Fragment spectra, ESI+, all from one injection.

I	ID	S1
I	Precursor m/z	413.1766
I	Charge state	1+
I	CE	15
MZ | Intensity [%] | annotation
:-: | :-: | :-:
103.0535 | 22 | C8H7+
113.9747 | 38 | 
126.1265 | 32 | C8H16N+
131.0862 | 53 | 
135.0790 | 41 | 
136.0810 | 36 | 
147.1171 | 33 | 
157.1007 | 62 | C12H13+
171.0411 | 31 | 
174.0890 | 28 | C6H12N3O3+
177.1264 | 100 | 
182.1094 | 30 | C9H13FN3+
185.1277 | 25 | C9H17N2O2+
185.1346 | 26 | 
197.0833 | 23 | 
201.0028 | 32 | C8H6FO3S+
223.1505 | 32 | 
229.0219 | 30 | 
230.0336 | 32 | C6H8N5O3S+
236.0816 | 23 | 
237.1459 | 29 | 
239.1586 | 22 | 
247.0848 | 32 | 
255.2129 | 32 | 
281.1636 | 25 | 
334.0907 | 27 | 
353.3026 | 25 | 
354.2777 | 23 | 
Call: C17H26FN6O3S+ fits the precursor and fragments; [M+H]+ of C17H25FN6O3S. Structure not assigned. Eluted at 6.6 min.

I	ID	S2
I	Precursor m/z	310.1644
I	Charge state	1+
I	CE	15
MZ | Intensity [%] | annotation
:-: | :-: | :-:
103.0552 | 25 | C8H7+
107.0494 | 53 | C7H7O+
110.0599 | 6 | C6H8NO+
116.1290 | 4 | 
121.0650 | 100 | C8H9O+
122.0683 | 15 | 
127.0070 | 4 | 
132.0792 | 4 | 
133.0638 | 5 | C9H9O+
138.0373 | 6 | 
144.1021 | 22 | C7H14NO2+
147.0422 | 6 | 
149.0600 | 88 | C9H9O2+
150.0606 | 7 | 
151.0771 | 8 | 
158.0593 | 4 | C10H8NO+
171.8069 | 8 | 
177.0570 | 9 | 
191.0391 | 4 | 
197.0892 | 4 | 
201.0749 | 4 | C9H13O5+
212.9886 | 4 | 
251.0906 | 14 | C13H15O5+ (loss of C3H9N)
252.0966 | 6 | 
261.0166 | 6 | 
294.1363 | 5 | C15H20NO5+ (loss of CH4)
300.0313 | 5 | 
310.1629 | 41 | C16H24NO5+ precursor
Call: The ion is C16H24NO5+. Eluted at 2.3 min.

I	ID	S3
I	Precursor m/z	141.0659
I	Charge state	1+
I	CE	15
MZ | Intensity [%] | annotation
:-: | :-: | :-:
100.0767 | 10 | 
100.1131 | 8 | 
102.0544 | 100 | C4H8NO2+ (loss of C2HN)
105.8521 | 4 | 
109.0862 | 12 | 
110.0976 | 6 | 
110.9817 | 4 | 
113.0594 | 7 | 
114.0492 | 4 | 
114.0915 | 9 | 
115.0960 | 3 | 
116.1071 | 6 | 
123.0560 | 45 | C6H7N2O+ (loss of H2O)
123.1456 | 9 | 
124.1113 | 3 | 
125.1079 | 20 | 
128.0694 | 3 | 
130.8224 | 6 | 
138.0541 | 4 | 
141.0670 | 20 | C6H9N2O2+ precursor
Call: The ion is C6H9N2O2+. Eluted at 0.8 min.

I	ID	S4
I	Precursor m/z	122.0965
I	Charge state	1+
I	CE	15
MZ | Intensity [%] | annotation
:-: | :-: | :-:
106.0641 | 39 | C7H8N+ (loss of CH4)
107.0726 | 100 | 
108.0773 | 54 | 
109.0762 | 13 | 
118.0136 | 15 | 
122.0963 | 36 | C8H12N+ precursor
Call: C8H12N+; most likely C8H11N as [M+H]+. No structure assigned. Eluted at 1.2 min.
Chance of each structure for C8H11N [M+H]+: 37% N,N-Dimethylaniline, CN(C)c1ccccc1; 63% something else

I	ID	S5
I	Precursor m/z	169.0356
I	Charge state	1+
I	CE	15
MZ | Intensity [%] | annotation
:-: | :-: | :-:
109.0003 | 4 | 
109.0771 | 14 | 
110.0325 | 18 | 
110.0386 | 16 | 
110.0454 | 8 | 
111.0329 | 7 | 
111.0396 | 34 | 
114.0311 | 6 | C3H4N3O2+ (loss of C2HNO)
123.0921 | 12 | 
124.0146 | 28 | C4H2N3O2+ (loss of CH3NO)
124.0378 | 10 | 
124.0528 | 5 | 
124.0706 | 5 | 
124.0889 | 6 | 
126.0304 | 33 | C4H4N3O2+ (loss of HNCO)
132.0425 | 6 | 
141.0422 | 89 | C4H5N4O2+ (loss of CO)
150.1704 | 4 | 
151.0261 | 6 | C5H3N4O2+ (loss of H2O)
151.0551 | 8 | 
152.0082 | 100 | 
153.0277 | 8 | 
156.0629 | 75 | 
157.0689 | 6 | 
158.0984 | 5 | 
167.0719 | 9 | 
169.0358 | 72 | C5H5N4O3+ precursor
Call: C5H5N4O3+; most likely C5H4N4O3 as [M+H]+. No structure assigned. Eluted at 0.9 min.
Chance of each structure for C5H4N4O3 [M+H]+: 41% Uric acid, O=c1[nH]c(=O)c2[nH]c(O)nc2[nH]1; 9% 2,4-dihydro-1H-pyrazolo[4,3-d]pyrimidine-3,5,7-trione, O=c1[nH]c(=O)c2[nH][nH]c(=O)c2[nH]1; 50% something else

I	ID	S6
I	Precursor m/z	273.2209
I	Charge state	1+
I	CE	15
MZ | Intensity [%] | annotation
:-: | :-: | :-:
105.0701 | 100 | C8H9+
107.0892 | 21 | 
109.1023 | 12 | C8H13+
122.1063 | 21 | 
123.1033 | 14 | 
131.0877 | 14 | 
132.9032 | 12 | 
133.1048 | 15 | 
144.0946 | 18 | 
145.1012 | 40 | C11H13+
146.1080 | 12 | 
146.9866 | 14 | 
150.0562 | 17 | 
156.0412 | 12 | 
156.0928 | 18 | 
157.1003 | 33 | C12H13+
157.1043 | 14 | 
159.1167 | 81 | C12H15+
173.1326 | 12 | C13H17+
178.0822 | 12 | 
210.0365 | 13 | 
211.1455 | 19 | 
231.0982 | 14 | 
255.2090 | 26 | C19H27+ (loss of H2O)
255.2159 | 31 | 
256.2102 | 21 | 
258.1924 | 24 | 
273.2211 | 12 | C19H29O+ precursor
Call: The ion is C19H29O+. Eluted at 8.0 min.

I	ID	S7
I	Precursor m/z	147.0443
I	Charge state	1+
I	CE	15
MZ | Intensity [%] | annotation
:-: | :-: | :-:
101.0386 | 100 | C8H5+ (loss of CH2O2)
101.0694 | 2 | 
102.0426 | 13 | 
103.0435 | 2 | 
104.0787 | 4 | 
106.9784 | 4 | 
109.8937 | 6 | 
110.1362 | 2 | 
111.1251 | 2 | 
115.0560 | 9 | 
115.1321 | 2 | 
119.0511 | 4 | 
119.1273 | 4 | 
119.9022 | 2 | 
120.0583 | 8 | 
123.0086 | 2 | 
129.0338 | 77 | C9H5O+ (loss of H2O)
130.0279 | 2 | 
130.0371 | 16 | 
130.0558 | 2 | 
130.0653 | 2 | 
131.9122 | 3 | 
133.0670 | 2 | 
133.0870 | 3 | 
134.0657 | 6 | 
137.1742 | 2 | 
139.0162 | 2 | 
147.0457 | 49 | C9H7O2+ precursor
Call: The ion is C9H7O2+. Eluted at 2.5 min.

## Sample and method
Acquired on: Waters SYNAPT G2-S
